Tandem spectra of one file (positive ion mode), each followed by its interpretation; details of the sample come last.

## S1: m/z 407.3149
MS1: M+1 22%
55.0551 : 10 (C4H7+);
67.0550 : 58 (C5H7+);
69.0706 : 11 (C5H9+);
71.0499 : 33 (C4H7O+);
79.0549 : 15 (C6H7+);
81.0705 : 53 (C6H9+);
83.0861 : 7 (C6H11+);
91.0547 : 8 (C7H7+);
93.0703 : 14 (C7H9+);
95.0860 : 42 (C7H11+);
105.0701 : 6 (C8H9+);
107.0858 : 7 (C8H11+);
109.1014 : 17 (C8H13+);
121.1014 : 7 (C9H13+);
123.1168 : 7 (C9H15+);
133.1013 : 5 (C10H13+);
263.2364 : 12 (C18H31O+);
407.3143 : 100 (C25H43O4+ precursor)
Call: Ion formula C25H43O4+; adduct and structure open. Confidence 1.00. Elutes at 13.9 min. Energy setting: 40.

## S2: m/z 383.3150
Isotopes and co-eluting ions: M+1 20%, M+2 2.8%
55.0551 : 5 (C4H7+);
57.0708 : 35 (C4H9+);
67.0550 : 9 (C5H7+);
69.0707 : 6 (C5H9+);
71.0499 : 32 (C4H7O+);
71.0862 : 20 (C5H11+);
81.0705 : 14 (C6H9+);
83.0862 : 9 (C6H11+);
85.1018 : 11 (C6H13+);
89.0602 : 2;
95.0860 : 19 (C7H11+);
97.1017 : 4 (C7H13+);
109.1015 : 10 (C8H13+);
123.1170 : 5 (C9H15+);
137.1324 : 3 (C10H17+);
239.2363 : 9 (C16H31O+);
327.0771 : 2;
383.3146 : 100 (C23H43O4+ precursor)
Call: Ion formula C23H43O4+; adduct and structure open. Likely class: Glycerolipids. Confidence 1.00. Elutes at 13.9 min. Energy setting: 40.

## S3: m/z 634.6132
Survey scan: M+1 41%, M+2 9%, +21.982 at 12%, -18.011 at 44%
55.0549 : 14 (C4H7+);
67.0550 : 25 (C5H7+);
71.0859 : 14 (C5H11+);
79.0547 : 15 (C6H7+);
81.0703 : 29 (C6H9+);
82.0657 : 38 (C5H8N+);
88.1124 : 24 (C5H14N+);
89.0602 : 15;
93.0703 : 14 (C7H9+);
95.0860 : 14 (C7H11+);
102.1285 : 13 (C6H16N+);
109.1013 : 13 (C8H13+);
133.0861 : 18;
250.2528 : 76 (C17H32N+);
262.2519 : 78;
264.2678 : 100 (C18H34N+);
309.7393 : 13;
616.6042 : 18 (C41H78NO2+)
Call: C41H80NO3+; most likely C41H79NO3 as [M+H]+. No structure assigned. Confidence 0.94. Elutes at 13.9 min. Energy setting: 40.

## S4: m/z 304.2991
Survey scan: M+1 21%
58.0660 : 30 (C3H8N+);
91.0547 : 94 (C7H7+);
119.0854 : 5 (C9H11+);
212.2370 : 22 (C14H30N+);
304.2991 : 100 (C21H38N+ precursor)
Call: Ion formula C21H38N+; adduct and structure open. Likely class: Benzene and substituted derivatives. Confidence 1.00. Elutes at 13.9 min. Energy setting: 40.

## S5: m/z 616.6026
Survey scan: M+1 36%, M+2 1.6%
55.0551 : 4;
56.0504 : 4 (C3H6N+);
67.0550 : 6 (C5H7+);
79.0548 : 4;
81.0704 : 5 (C6H9+);
82.0657 : 18 (C5H8N+);
93.0703 : 3;
95.0859 : 4;
96.0812 : 4;
250.2523 : 7 (C17H32N+);
262.2522 : 100 (C18H32N+);
280.2626 : 11 (C18H34NO+);
616.6016 : 9 (C41H78NO2+ precursor)
Call: Ion formula C41H78NO2+; adduct and structure open. Confidence 0.99. Co-elutes with S3, which gives this ion as a fragment: possibly formed in the source. Elutes at 14.0 min. Energy setting: 40.

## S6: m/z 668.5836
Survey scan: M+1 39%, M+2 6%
55.0551 : 22 (C4H7+);
57.0708 : 100 (C4H9+);
67.0550 : 36 (C5H7+);
69.0706 : 38 (C5H9+);
71.0863 : 24 (C5H11+);
81.0704 : 44 (C6H9+);
83.0862 : 21 (C6H11+);
93.0703 : 17 (C7H9+);
95.0860 : 42 (C7H11+);
102.1281 : 30;
109.1017 : 19 (C8H13+);
283.2612 : 22;
311.2928 : 22;
369.2987 : 54;
395.3146 : 91 (C24H43O4+);
397.3300 : 65;
423.3456 : 49 (C26H47O4+);
549.4858 : 84
Call: Ion formula C40H78NO6+; adduct and structure open. Likely class: Glycerolipids. Confidence 0.94. Elutes at 14.0 min. Energy setting: 40.

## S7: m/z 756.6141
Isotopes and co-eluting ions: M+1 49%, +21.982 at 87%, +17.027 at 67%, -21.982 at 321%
57.0708 : 22 (C4H9+);
67.0550 : 27 (C5H7+);
71.0862 : 44 (C5H11+);
79.0548 : 23 (C6H7+);
81.0704 : 30 (C6H9+);
91.0546 : 38 (C7H7+);
93.0702 : 17 (C7H9+);
95.0860 : 24 (C7H11+);
99.0807 : 11 (C6H11O+);
105.0702 : 16 (C8H9+);
117.0700 : 18 (C9H9+);
119.0858 : 11 (C9H11+);
129.0697 : 11 (C10H9+);
131.0853 : 15 (C10H11+);
311.2372 : 11 (C22H31O+);
411.3457 : 100 (C25H47O4+);
483.3456 : 28 (C31H47O4+);
623.5037 : 13 (C41H67O4+)
Call: triacylglycerol; TG 44:6; C47H78O6; [M+NH4]+. Elutes at 14.0 min. Energy setting: 40.

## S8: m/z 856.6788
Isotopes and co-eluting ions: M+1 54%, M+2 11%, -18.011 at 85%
60.0816 : 5 (C3H10N+);
71.0737 : 3;
86.0970 : 29 (C5H12N+);
98.9840 : 3;
124.9999 : 18 (C2H6O4P+);
184.0731 : 100 (C5H15NO4P+);
856.6883 : 4 (C49H95NO8P+ precursor)
Call: Ion formula C49H95NO8P+; adduct and structure open. Likely class: Glycerophospholipids. Confidence 0.99. Elutes at 14.0 min. Energy setting: 40.

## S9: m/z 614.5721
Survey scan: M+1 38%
55.0550 : 16 (C4H7+);
57.0708 : 67 (C4H9+);
67.0549 : 31 (C5H7+);
69.0706 : 24 (C5H9+);
71.0862 : 39 (C5H11+);
81.0705 : 34 (C6H9+);
85.1018 : 27 (C6H13+);
88.1128 : 33;
89.0602 : 45;
95.0859 : 19 (C7H11+);
109.1016 : 15 (C8H13+);
118.1468 : 13;
133.0859 : 36;
264.2682 : 27 (C18H34N+);
313.2734 : 100 (C19H37O3+);
341.3037 : 72;
415.2528 : 14;
579.5333 : 89 (C37H71O4+)
Call: Ion formula C37H76NO5+; adduct and structure open. Confidence 1.00. Elutes at 14.0 min. Energy setting: 40.

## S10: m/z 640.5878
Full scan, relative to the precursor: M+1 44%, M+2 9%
55.0551 : 25 (C4H7+);
57.0344 : 12 (C3H5O+);
57.0708 : 37 (C4H9+);
67.0550 : 27 (C5H7+);
69.0706 : 32 (C5H9+);
71.0863 : 21 (C5H11+);
79.0548 : 9 (C6H7+);
81.0705 : 28 (C6H9+);
83.0861 : 22 (C6H11+);
85.1017 : 13 (C6H13+);
93.0703 : 9 (C7H9+);
95.0860 : 34 (C7H11+);
97.1015 : 15 (C7H13+);
109.1013 : 12 (C8H13+);
121.1012 : 9 (C9H13+);
339.2887 : 100 (C21H39O3+);
341.3042 : 96 (C21H41O3+);
605.5497 : 62 (C39H73O4+)
Call: Head-group and chain ions give diacylglycerol: DG 18:0_18:1, C39H74O5, [M+NH4]+. Elutes at 14.0 min. Energy setting: 40.

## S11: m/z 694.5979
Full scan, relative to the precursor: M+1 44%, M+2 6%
55.0551 : 19 (C4H7+);
57.0708 : 76 (C4H9+);
67.0550 : 70 (C5H7+);
69.0706 : 23 (C5H9+);
71.0862 : 23 (C5H11+);
79.0548 : 20 (C6H7+);
81.0705 : 61 (C6H9+);
95.0859 : 64 (C7H11+);
102.1281 : 34;
109.1014 : 22 (C8H13+);
395.3150 : 16 (C24H43O4+);
397.3301 : 100 (C24H45O4+);
407.3138 : 41;
421.3297 : 76;
435.3453 : 22;
561.4855 : 15;
575.5020 : 46 (C37H67O4+);
589.5170 : 21
Call: Ion formula C42H80NO6+; adduct and structure open. Likely class: Glycerolipids. Confidence 0.99. Elutes at 14.1 min. Energy setting: 40.

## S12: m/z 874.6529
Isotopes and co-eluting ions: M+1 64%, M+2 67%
67.0550 : 14 (C5H7+);
69.0706 : 13 (C5H9+);
71.0862 : 9 (C5H11+);
79.0547 : 6 (C6H7+);
81.0705 : 17 (C6H9+);
83.0861 : 9 (C6H11+);
85.1016 : 5 (C6H13+);
86.0969 : 6;
93.0701 : 5 (C7H9+);
95.0859 : 16 (C7H11+);
97.1015 : 5 (C7H13+);
107.0858 : 4;
109.1012 : 4;
121.1013 : 4 (C9H13+);
125.0000 : 5;
135.1170 : 4;
184.0729 : 23;
689.6442 : 100 (C45H85O4+)
Call: Fragments are those of a phosphatidylserine. Mass fits PS 42:1, C48H92NO10P, as [M+H]+. Elutes at 14.1 min. Energy setting: 40.

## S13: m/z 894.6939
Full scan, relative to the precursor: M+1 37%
71.0736 : 3;
86.0970 : 28 (C5H12N+);
98.9845 : 4;
124.9999 : 20 (C2H6O4P+);
184.0731 : 100 (C5H15NO4P+);
894.6904 : 4 (C52H97NO8P+ precursor)
Call: Fragments are those of a phosphatidylcholine. Mass fits PC 44:4, C52H96NO8P, as [M+H]+. Elutes at 14.1 min. Energy setting: 40.

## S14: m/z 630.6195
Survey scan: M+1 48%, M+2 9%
56.0504 : 4;
67.0550 : 4 (C5H7+);
79.0549 : 4;
81.0705 : 4;
82.0657 : 17 (C5H8N+);
93.0703 : 3;
95.0860 : 3;
96.0812 : 4;
252.2681 : 8 (C17H34N+);
264.2680 : 100 (C18H34N+);
282.2785 : 11 (C18H36NO+);
630.6177 : 7 (C42H80NO2+ precursor)
Call: Ion formula C42H80NO2+; adduct and structure open. Likely class: Sphingolipids. Confidence 1.00. Elutes at 14.1 min. Energy setting: 40.

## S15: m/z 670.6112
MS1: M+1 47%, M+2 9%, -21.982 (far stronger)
60.0816 : 1 (C3H10N+);
88.1124 : 2 (C5H14N+);
102.1284 : 1 (C6H16N+);
262.2425 : 1;
435.0835 : 1;
645.8123 : 1;
670.6102 : 100 (C42H81NNaO3+ precursor)
Call: [M+Na]+ of Cer 42:2;O2, C42H81NO3. Another ion of the same compound would help confirm this. Confidence 0.92. Elutes at 14.1 min. Energy setting: 40.

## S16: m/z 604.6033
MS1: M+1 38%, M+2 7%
56.0504 : 4;
67.0550 : 4 (C5H7+);
79.0549 : 4;
81.0705 : 3;
82.0657 : 17 (C5H8N+);
96.0812 : 4;
252.2682 : 8 (C17H34N+);
264.2681 : 100 (C18H34N+);
282.2786 : 11 (C18H36NO+);
604.6027 : 8 (C40H78NO2+ precursor)
Call: Ion formula C40H78NO2+; adduct and structure open. Likely class: Sphingolipids. Confidence 1.00. Elutes at 14.1 min. Energy setting: 40.

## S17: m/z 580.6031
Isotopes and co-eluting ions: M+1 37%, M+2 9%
57.0707 : 20 (C4H9+);
58.0661 : 17 (C3H8N+);
76.0111 : 12;
76.0896 : 14;
83.0860 : 16 (C6H11+);
88.1126 : 51 (C5H14N+);
183.1893 : 14;
268.2992 : 100 (C18H38N+);
312.3267 : 18 (C20H42NO+);
326.0023 : 16;
456.1488 : 15;
536.2296 : 15;
562.5894 : 31
Call: C38H78NO2+; most likely C38H77NO2 as [M+H]+. No structure assigned. Confidence 0.93. Elutes at 14.1 min. Energy setting: 40.
Possible structures for C38H77NO2 [M+H]+ (probability): N-[(2S,3R)-3-hydroxyoctadecan-2-yl]icosanamide, CCCCCCCCCCCCCCCCCCCC(=O)NC(C)C(O)CCCCCCCCCCCCCCC, p=0.12; CCCCCCCCCCCCCCCCCCCC(=O)NCCCCCCCCCCCC(O)CCCCCC (in silico), p=0.05; CCCCCCCCCCCCCCCCCCCC(=O)NCCCCCCCCCCCCCCCC(O)CC (in silico), p=0.03; other, p=0.80

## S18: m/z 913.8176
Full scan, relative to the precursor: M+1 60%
67.0550 : 5 (C5H7+);
79.0548 : 4 (C6H7+);
81.0705 : 5 (C6H9+);
82.0657 : 16 (C5H8N+);
93.0704 : 4 (C7H9+);
95.0861 : 4 (C7H11+);
96.0813 : 4 (C6H10N+);
102.1281 : 27 (C6H16N+);
252.2682 : 9 (C17H34N+);
264.2680 : 100 (C18H34N+);
282.2784 : 9 (C18H36NO+);
614.6245 : 14;
632.6335 : 31 (C42H82NO2+);
794.6846 : 32
Call: [M+NH4]+ of HexCer 48:1;O2, C54H105NO8. Confidence 0.95. Elutes at 14.2 min. Energy setting: 40.

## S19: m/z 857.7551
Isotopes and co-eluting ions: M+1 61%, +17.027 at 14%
67.0551 : 5 (C5H7+);
81.0705 : 5 (C6H9+);
82.0657 : 15 (C5H8N+);
93.0705 : 4;
95.0860 : 4;
184.0735 : 9;
252.2689 : 6 (C17H34N+);
264.2681 : 100 (C18H34N+);
265.2714 : 16;
282.2781 : 8;
614.6237 : 9;
615.6265 : 5;
632.6320 : 20;
633.6384 : 11;
794.6829 : 12;
795.6889 : 9 (C47H91N2O7+)
Call: [M+NH4]+ of HexCer 44:1;O2, C50H97NO8. Confidence 0.94. Elutes at 14.2 min. Energy setting: 40.

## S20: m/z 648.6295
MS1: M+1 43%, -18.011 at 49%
55.0551 : 7 (C4H7+);
56.0502 : 6 (C3H6N+);
57.0707 : 10 (C4H9+);
67.0550 : 9 (C5H7+);
79.0548 : 9 (C6H7+);
81.0705 : 8 (C6H9+);
82.0657 : 30 (C5H8N+);
93.0705 : 7 (C7H9+);
95.0858 : 8 (C7H11+);
147.1164 : 10 (C11H15+);
250.2528 : 7 (C17H32N+);
252.2687 : 7 (C17H34N+);
262.2525 : 100 (C18H32N+);
264.2682 : 71 (C18H34N+);
280.2635 : 10 (C18H34NO+);
282.2798 : 9 (C18H36NO+);
291.1143 : 6;
630.6163 : 16
Call: Fragments are those of a ceramide. Mass fits Cer 42:2;O2, C42H81NO3, as [M+H]+. Elutes at 14.2 min. Energy setting: 40.

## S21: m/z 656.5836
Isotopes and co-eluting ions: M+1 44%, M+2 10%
55.0551 : 6 (C4H7+);
57.0708 : 36 (C4H9+);
67.0550 : 15 (C5H7+);
69.0706 : 9 (C5H9+);
71.0863 : 48 (C5H11+);
81.0705 : 19 (C6H9+);
83.0861 : 8 (C6H11+);
85.1018 : 12 (C6H13+);
95.0860 : 25 (C7H11+);
99.0808 : 10 (C6H11O+);
109.1014 : 10 (C8H13+);
123.1169 : 5 (C9H15+);
262.2523 : 6 (C18H32N+);
264.2682 : 11 (C18H34N+);
383.3148 : 100 (C23H43O4+);
411.3458 : 57 (C25H47O4+);
523.4709 : 54 (C33H63O4+);
551.5031 : 7 (C35H67O4+)
Call: triacylglycerol; TG 36:0; C39H74O6; [M+NH4]+. Elutes at 14.2 min. Energy setting: 40.

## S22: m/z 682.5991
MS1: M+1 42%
55.0551 : 30 (C4H7+);
57.0708 : 60 (C4H9+);
67.0550 : 53 (C5H7+);
69.0706 : 45 (C5H9+);
71.0863 : 73 (C5H11+);
79.0549 : 22 (C6H7+);
81.0705 : 91 (C6H9+);
83.0861 : 29 (C6H11+);
93.0703 : 17 (C7H9+);
95.0860 : 59 (C7H11+);
99.0809 : 19 (C6H11O+);
109.1015 : 25 (C8H13+);
383.3149 : 74 (C23H43O4+);
409.3303 : 100 (C25H45O4+);
411.3455 : 61;
437.3610 : 95;
521.4558 : 18 (C33H61O4+);
549.4863 : 97 (C35H65O4+)
Call: Ion formula C41H80NO6+; adduct and structure open. Likely class: Glycerolipids. Confidence 1.00. Elutes at 14.2 min. Energy setting: 40.

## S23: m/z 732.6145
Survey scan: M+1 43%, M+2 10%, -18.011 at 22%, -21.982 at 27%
55.0552 : 12 (C4H7+);
57.0707 : 17 (C4H9+);
59.0612 : 18;
67.0550 : 30 (C5H7+);
71.0863 : 41 (C5H11+);
79.0549 : 18 (C6H7+);
81.0704 : 23 (C6H9+);
91.0546 : 37 (C7H7+);
93.0702 : 15 (C7H9+);
95.0859 : 26 (C7H11+);
105.0701 : 32 (C8H9+);
119.0857 : 28 (C9H11+);
133.1014 : 17 (C10H13+);
184.0734 : 20;
203.1793 : 27 (C15H23+);
287.2372 : 21 (C20H31O+);
411.3460 : 100 (C25H47O4+);
459.3453 : 19
Call: triacylglycerol; TG 42:4; C45H78O6; [M+NH4]+. Elutes at 14.2 min. Energy setting: 40.

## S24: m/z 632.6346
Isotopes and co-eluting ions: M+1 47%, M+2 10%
55.0551 : 6 (C4H7+);
56.0503 : 6 (C3H6N+);
57.0707 : 6 (C4H9+);
67.0551 : 9 (C5H7+);
69.0707 : 5 (C5H9+);
79.0549 : 7 (C6H7+);
81.0704 : 8 (C6H9+);
82.0657 : 25 (C5H8N+);
95.0861 : 8 (C7H11+);
96.0814 : 7 (C6H10N+);
252.2681 : 9 (C17H34N+);
262.2522 : 26 (C18H32N+);
263.2559 : 34;
264.2681 : 100 (C18H34N+);
266.2825 : 8;
282.2784 : 11 (C18H36NO+);
614.6207 : 11;
632.6320 : 19 (C42H82NO2+ precursor)
Call: Ion formula C42H82NO2+; adduct and structure open. Likely class: Sphingolipids. Confidence 1.00. Co-elutes with S18, which gives this ion as a fragment: possibly formed in the source. Elutes at 14.2 min. Energy setting: 40.

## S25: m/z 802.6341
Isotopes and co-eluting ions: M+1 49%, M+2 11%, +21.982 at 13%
57.0708 : 7 (C4H9+);
60.0816 : 12 (C3H10N+);
67.0549 : 7 (C5H7+);
69.0707 : 6 (C5H9+);
71.0737 : 3;
71.0863 : 4 (C5H11+);
81.0705 : 8 (C6H9+);
83.0861 : 4;
86.0970 : 29 (C5H12N+);
88.1126 : 6 (C5H14N+);
93.0704 : 3;
95.0861 : 7 (C7H11+);
98.9846 : 4;
124.9998 : 20 (C2H6O4P+);
184.0731 : 100 (C5H15NO4P+);
185.0770 : 8;
308.2942 : 3;
661.6122 : 40 (C43H81O4+)
Call: Ion formula C45H89NO8P+; adduct and structure open. Likely class: Glycerophospholipids. Confidence 1.00. Elutes at 14.2 min. Energy setting: 40.

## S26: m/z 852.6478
60.0817 : 24 (C3H10N+);
67.0550 : 22 (C5H7+);
69.0706 : 8 (C5H9+);
71.0863 : 10 (C5H11+);
79.0549 : 13 (C6H7+);
81.0704 : 21 (C6H9+);
85.1017 : 9 (C6H13+);
88.1127 : 17 (C5H14N+);
91.0547 : 25 (C7H7+);
93.0705 : 11 (C7H9+);
95.0859 : 20 (C7H11+);
105.0703 : 12 (C8H9+);
109.1021 : 9 (C8H13+);
119.0860 : 9 (C9H11+);
184.0733 : 17 (C5H15NO4P+);
425.3966 : 29;
486.3376 : 26 (C26H49NO5P+);
711.6284 : 100 (C47H83O4+)
Call: Ion formula C49H91NO8P+; adduct and structure open. Confidence 0.97. Elutes at 14.2 min. Energy setting: 40.

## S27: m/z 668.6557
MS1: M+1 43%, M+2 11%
55.0551 : 12 (C4H7+);
57.0707 : 8 (C4H9+);
60.0452 : 23 (C2H6NO+);
67.0550 : 22 (C5H7+);
69.0706 : 15 (C5H9+);
70.0659 : 15 (C4H8N+);
81.0704 : 20 (C6H9+);
83.0861 : 9 (C6H11+);
95.0860 : 20 (C7H11+);
102.1281 : 16 (C6H16N+);
109.1011 : 8 (C8H13+);
254.2839 : 9 (C17H36N+);
266.2834 : 29;
284.2940 : 27 (C18H38NO+);
384.3826 : 14 (C24H50NO2+);
632.6369 : 8 (C42H82NO2+);
650.6442 : 100 (C42H84NO3+);
668.6512 : 7 (C42H86NO4+ precursor)
Call: C42H86NO4+; most likely C42H85NO4 as [M+H]+. No structure assigned. Likely class: Sphingolipids. Confidence 0.98. Elutes at 14.3 min. Energy setting: 40.

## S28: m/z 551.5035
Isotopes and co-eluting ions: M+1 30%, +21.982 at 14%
55.0551 : 8 (C4H7+);
57.0708 : 46 (C4H9+);
67.0550 : 18 (C5H7+);
69.0706 : 10 (C5H9+);
71.0863 : 27 (C5H11+);
79.0549 : 2;
81.0705 : 23 (C6H9+);
83.0861 : 13 (C6H11+);
85.1017 : 15 (C6H13+);
95.0860 : 30 (C7H11+);
97.1016 : 7 (C7H13+);
109.1015 : 14 (C8H13+);
111.1171 : 2;
123.1169 : 6 (C9H15+);
137.1323 : 3 (C10H17+);
221.2263 : 2;
239.2365 : 10 (C16H31O+);
551.5024 : 100 (C35H67O4+ precursor)
Call: Ion formula C35H67O4+; adduct and structure open. Likely class: Glycerolipids. Confidence 1.00. Elutes at 14.3 min. Energy setting: 40.

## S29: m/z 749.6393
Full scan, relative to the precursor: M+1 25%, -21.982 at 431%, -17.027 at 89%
59.0612 : 100 (C2H7N2+)
Call: Ion formula C45H85N2O6+; adduct and structure open. Another ion of the same compound would help confirm this. Confidence 0.91. Elutes at 14.3 min. Energy setting: 40.

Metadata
Sample origin: Mus musculus
Instrument: Thermo Q Exactive Plus Orbitrap
Study design: Cardiac lipidome changes were profiled in mice after transverse aortic constriction (TAC) or sham surgery at 3 days, 2 weeks and 8 weeks. Hepatocyte-specific and cardiomyocyte-specific Fgf21 knockout mice at 8 weeks post-TAC were compared with floxed controls to separate endocrine from autocrine FGF21 effects.
Time: 2 weeks post-surgery
Genotype: Fgf21 floxed control (wild type)
Method: positive ion mode, reversed phase C18
Material: heart
Treatment: sham surgery (control)
Title: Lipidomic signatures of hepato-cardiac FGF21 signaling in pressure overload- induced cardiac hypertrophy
